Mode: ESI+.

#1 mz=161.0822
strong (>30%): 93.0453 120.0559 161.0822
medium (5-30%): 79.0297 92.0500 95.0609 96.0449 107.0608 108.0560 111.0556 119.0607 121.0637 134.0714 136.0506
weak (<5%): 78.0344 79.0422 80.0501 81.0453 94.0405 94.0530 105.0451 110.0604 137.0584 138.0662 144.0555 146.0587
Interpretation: The ion is C8H9N4+. Eluted at 0.1 min.
Annotated peaks: 79.0297: C4H3N2+; 80.0501: C5H6N+; 92.0500: C6H6N+; 93.0453: C5H5N2+; 94.0405: C4H4N3+; 95.0609: C5H7N2+; 105.0451: C6H5N2+; 107.0608: C6H7N2+; 108.0560: C5H6N3+; 119.0607: C7H7N2+; 120.0559: C6H6N3+; 121.0637: C6H7N3+•; 134.0714: C7H8N3+; 161.0822: precursor

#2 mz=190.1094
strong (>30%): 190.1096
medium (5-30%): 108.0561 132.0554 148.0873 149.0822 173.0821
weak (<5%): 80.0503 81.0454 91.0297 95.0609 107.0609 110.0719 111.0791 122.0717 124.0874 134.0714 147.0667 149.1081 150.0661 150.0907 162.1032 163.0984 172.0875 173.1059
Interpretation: The ion is C9H12N5+. Eluted at 0.3 min.
Annotated peaks: 80.0503: C5H6N+; 81.0454: C4H5N2+; 107.0609: C6H7N2+; 108.0561: C5H6N3+; 110.0719: C5H8N3+; 122.0717: C6H8N3+; 124.0874: C6H10N3+; 132.0554: C7H6N3+; 148.0873: C8H10N3+; 149.0822: C7H9N4+; 150.0907: C7H10N4+•; 163.0984: C8H11N4+; 173.0821: C9H9N4+; 190.1096: precursor

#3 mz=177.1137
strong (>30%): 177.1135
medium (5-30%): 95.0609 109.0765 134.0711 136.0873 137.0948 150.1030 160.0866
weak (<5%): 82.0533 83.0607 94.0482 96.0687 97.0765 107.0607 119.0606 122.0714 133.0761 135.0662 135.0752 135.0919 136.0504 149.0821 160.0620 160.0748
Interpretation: The ion is C9H13N4+. Eluted at 0.4 min.
Annotated peaks: 83.0607: C4H7N2+; 95.0609: C5H7N2+; 97.0765: C5H9N2+; 107.0607: C6H7N2+; 109.0765: C6H9N2+; 119.0606: C7H7N2+; 122.0714: C6H8N3+; 133.0761: C8H9N2+; 134.0711: C7H8N3+; 135.0662: C6H7N4+; 135.0919: C8H11N2+; 136.0873: C7H10N3+; 137.0948: C7H11N3+•; 149.0821: C7H9N4+; 150.1030: C8H12N3+; 160.0866: C9H10N3+; 177.1135: precursor

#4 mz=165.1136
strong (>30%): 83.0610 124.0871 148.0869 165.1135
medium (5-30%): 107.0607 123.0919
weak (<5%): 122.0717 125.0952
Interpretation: The ion is C8H13N4+. Eluted at 0.4 min.
Annotated peaks: 83.0610: C4H7N2+; 107.0607: C6H7N2+; 123.0919: C7H11N2+; 124.0871: C6H10N3+; 148.0869: C8H10N3+; 165.1135: precursor

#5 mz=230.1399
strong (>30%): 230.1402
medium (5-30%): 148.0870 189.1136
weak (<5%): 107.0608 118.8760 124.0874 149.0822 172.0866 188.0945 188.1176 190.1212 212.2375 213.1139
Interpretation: The ion is C12H16N5+. Class: Diazines. Eluted at 0.4 min.
Annotated peaks: 107.0608: C6H7N2+; 124.0874: C6H10N3+; 148.0870: C8H10N3+; 172.0866: C10H10N3+; 188.0945: C9H10N5+; 189.1136: C10H13N4+; 213.1139: C12H13N4+; 230.1402: precursor

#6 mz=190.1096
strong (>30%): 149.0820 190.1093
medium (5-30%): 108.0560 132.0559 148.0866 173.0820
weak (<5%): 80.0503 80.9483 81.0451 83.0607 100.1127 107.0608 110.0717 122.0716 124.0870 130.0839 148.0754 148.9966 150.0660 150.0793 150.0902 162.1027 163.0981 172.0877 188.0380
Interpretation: The ion is C9H12N5+. Eluted at 0.4 min.
Annotated peaks: 80.0503: C5H6N+; 107.0608: C6H7N2+; 108.0560: C5H6N3+; 110.0717: C5H8N3+; 122.0716: C6H8N3+; 124.0870: C6H10N3+; 132.0559: C7H6N3+; 148.0866: C8H10N3+; 149.0820: C7H9N4+; 150.0902: C7H10N4+•; 163.0981: C8H11N4+; 173.0820: C9H9N4+; 190.1093: precursor

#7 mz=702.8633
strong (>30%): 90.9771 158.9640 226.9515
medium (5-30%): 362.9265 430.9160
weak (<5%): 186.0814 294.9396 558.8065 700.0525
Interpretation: Unknown. Eluted at 0.5 min.

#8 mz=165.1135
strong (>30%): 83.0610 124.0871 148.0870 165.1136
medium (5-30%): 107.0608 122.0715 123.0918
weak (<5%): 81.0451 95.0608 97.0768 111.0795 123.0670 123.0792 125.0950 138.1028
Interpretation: The ion is C8H13N4+. Eluted at 0.5 min.
Annotated peaks: 83.0610: C4H7N2+; 107.0608: C6H7N2+; 122.0715: C6H8N3+; 123.0918: C7H11N2+; 124.0871: C6H10N3+; 148.0870: C8H10N3+; 165.1136: precursor

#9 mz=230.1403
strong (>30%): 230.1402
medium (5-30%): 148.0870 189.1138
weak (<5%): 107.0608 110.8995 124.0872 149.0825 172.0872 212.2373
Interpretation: The ion is C12H16N5+. Class: Diazines. Eluted at 0.5 min.
Annotated peaks: 107.0608: C6H7N2+; 124.0872: C6H10N3+; 148.0870: C8H10N3+; 172.0872: C10H10N3+; 189.1138: C10H13N4+; 230.1402: precursor

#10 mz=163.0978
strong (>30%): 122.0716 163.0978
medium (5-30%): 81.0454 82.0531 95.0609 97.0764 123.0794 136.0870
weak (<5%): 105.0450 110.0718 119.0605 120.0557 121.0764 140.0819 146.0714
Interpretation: The ion is C8H11N4+. Eluted at 0.5 min.
Annotated peaks: 81.0454: C4H5N2+; 95.0609: C5H7N2+; 97.0764: C5H9N2+; 105.0450: C6H5N2+; 110.0718: C5H8N3+; 121.0764: C7H9N2+; 122.0716: C6H8N3+; 123.0794: C6H9N3+•; 136.0870: C7H10N3+; 146.0714: C8H8N3+; 163.0978: precursor

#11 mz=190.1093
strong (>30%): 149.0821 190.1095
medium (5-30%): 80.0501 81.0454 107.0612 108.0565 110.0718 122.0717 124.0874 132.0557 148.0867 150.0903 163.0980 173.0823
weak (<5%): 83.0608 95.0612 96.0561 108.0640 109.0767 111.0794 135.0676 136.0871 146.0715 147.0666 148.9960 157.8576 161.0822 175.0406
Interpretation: The ion is C9H12N5+. Eluted at 0.6 min.
Annotated peaks: 80.0501: C5H6N+; 81.0454: C4H5N2+; 95.0612: C5H7N2+; 96.0561: C4H6N3+; 107.0612: C6H7N2+; 108.0565: C5H6N3+; 109.0767: C6H9N2+; 110.0718: C5H8N3+; 122.0717: C6H8N3+; 124.0874: C6H10N3+; 132.0557: C7H6N3+; 136.0871: C7H10N3+; 146.0715: C8H8N3+; 147.0666: C7H7N4+; 148.0867: C8H10N3+; 149.0821: C7H9N4+; 150.0903: C7H10N4+•; 163.0980: C8H11N4+; 173.0823: C9H9N4+; 190.1095: precursor

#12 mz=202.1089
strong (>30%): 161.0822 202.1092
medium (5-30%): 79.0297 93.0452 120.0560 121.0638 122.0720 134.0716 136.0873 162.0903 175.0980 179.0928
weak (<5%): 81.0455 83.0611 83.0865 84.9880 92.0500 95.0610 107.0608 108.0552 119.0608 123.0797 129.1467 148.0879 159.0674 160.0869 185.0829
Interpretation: The ion is C10H12N5+. Eluted at 0.6 min.
Annotated peaks: 79.0297: C4H3N2+; 93.0452: C5H5N2+; 95.0610: C5H7N2+; 120.0560: C6H6N3+; 122.0720: C6H8N3+; 134.0716: C7H8N3+; 136.0873: C7H10N3+; 161.0822: C8H9N4+; 162.0903: C8H10N4+•; 175.0980: C9H11N4+; 202.1092: precursor

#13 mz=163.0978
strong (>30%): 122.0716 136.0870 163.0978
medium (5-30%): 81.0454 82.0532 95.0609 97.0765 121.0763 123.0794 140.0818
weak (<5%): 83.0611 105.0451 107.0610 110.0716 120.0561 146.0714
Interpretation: The ion is C8H11N4+. Eluted at 0.6 min.
Annotated peaks: 81.0454: C4H5N2+; 95.0609: C5H7N2+; 97.0765: C5H9N2+; 105.0451: C6H5N2+; 110.0716: C5H8N3+; 121.0763: C7H9N2+; 122.0716: C6H8N3+; 123.0794: C6H9N3+•; 136.0870: C7H10N3+; 146.0714: C8H8N3+; 163.0978: precursor

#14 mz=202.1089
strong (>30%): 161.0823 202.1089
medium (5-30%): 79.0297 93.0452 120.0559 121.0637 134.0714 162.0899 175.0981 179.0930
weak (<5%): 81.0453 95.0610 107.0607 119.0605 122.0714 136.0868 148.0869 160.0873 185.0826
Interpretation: The ion is C10H12N5+. Eluted at 0.6 min.
Annotated peaks: 79.0297: C4H3N2+; 93.0452: C5H5N2+; 120.0559: C6H6N3+; 134.0714: C7H8N3+; 136.0868: C7H10N3+; 161.0823: C8H9N4+; 162.0899: C8H10N4+•; 175.0981: C9H11N4+; 202.1089: precursor

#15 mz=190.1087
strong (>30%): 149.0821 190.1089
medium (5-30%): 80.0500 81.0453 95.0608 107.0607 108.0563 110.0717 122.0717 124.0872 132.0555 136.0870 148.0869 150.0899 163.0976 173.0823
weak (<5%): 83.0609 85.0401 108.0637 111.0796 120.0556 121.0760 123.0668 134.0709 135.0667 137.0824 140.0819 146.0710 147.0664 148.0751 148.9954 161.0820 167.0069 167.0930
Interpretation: The ion is C9H12N5+. Eluted at 0.6 min.
Annotated peaks: 80.0500: C5H6N+; 81.0453: C4H5N2+; 95.0608: C5H7N2+; 107.0607: C6H7N2+; 108.0563: C5H6N3+; 110.0717: C5H8N3+; 122.0717: C6H8N3+; 124.0872: C6H10N3+; 132.0555: C7H6N3+; 136.0870: C7H10N3+; 146.0710: C8H8N3+; 147.0664: C7H7N4+; 148.0869: C8H10N3+; 149.0821: C7H9N4+; 150.0899: C7H10N4+•; 161.0820: C8H9N4+; 163.0976: C8H11N4+; 173.0823: C9H9N4+; 190.1089: precursor

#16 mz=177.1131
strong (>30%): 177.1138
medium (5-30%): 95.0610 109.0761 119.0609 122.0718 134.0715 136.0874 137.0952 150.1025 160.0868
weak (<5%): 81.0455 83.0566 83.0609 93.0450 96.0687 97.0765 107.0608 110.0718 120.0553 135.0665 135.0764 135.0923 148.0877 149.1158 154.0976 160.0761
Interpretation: The ion is C9H13N4+. Eluted at 0.7 min.
Annotated peaks: 81.0455: C4H5N2+; 83.0609: C4H7N2+; 93.0450: C5H5N2+; 95.0610: C5H7N2+; 97.0765: C5H9N2+; 107.0608: C6H7N2+; 109.0761: C6H9N2+; 110.0718: C5H8N3+; 119.0609: C7H7N2+; 120.0553: C6H6N3+; 122.0718: C6H8N3+; 134.0715: C7H8N3+; 135.0665: C6H7N4+; 135.0923: C8H11N2+; 136.0874: C7H10N3+; 137.0952: C7H11N3+•; 148.0877: C8H10N3+; 150.1025: C8H12N3+; 160.0868: C9H10N3+; 177.1138: precursor

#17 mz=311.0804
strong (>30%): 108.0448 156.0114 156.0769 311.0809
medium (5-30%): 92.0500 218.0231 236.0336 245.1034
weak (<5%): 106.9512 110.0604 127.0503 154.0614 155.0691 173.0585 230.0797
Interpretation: Sulfadimethoxine, C12H14N4O4S, [M+H]+, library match (level 2). SMILES COc1cc(NS(=O)(=O)c2ccc(N)cc2)nc(OC)n1 No standard was run, so an isomer is possible. (Benzenoids > Benzene and substituted derivatives). Eluted at 0.7 min.
Annotated peaks: 92.0500: C6H6N+; 108.0448: C6H6NO+; 110.0604: C6H8NO+; 127.0503: C5H7N2O2+; 154.0614: C6H8N3O2+; 156.0114: C6H6NO2S+; 156.0769: C6H10N3O2+; 218.0231: C6H8N3O4S+; 245.1034: C12H13N4O2+; 311.0809: precursor

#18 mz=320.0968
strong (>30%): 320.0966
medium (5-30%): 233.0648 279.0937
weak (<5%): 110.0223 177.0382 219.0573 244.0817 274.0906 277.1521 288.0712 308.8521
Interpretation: Not annotated. Eluted at 0.8 min.

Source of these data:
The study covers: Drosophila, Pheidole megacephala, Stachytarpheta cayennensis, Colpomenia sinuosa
MS platform: Q Exactive
Sample metadata: latitude and longitude as deposited: 21.64 N, 158.06 W; method: C18 reverse phase, positive mode, Q Exactive; extract: methanol-water (7:3)
Study: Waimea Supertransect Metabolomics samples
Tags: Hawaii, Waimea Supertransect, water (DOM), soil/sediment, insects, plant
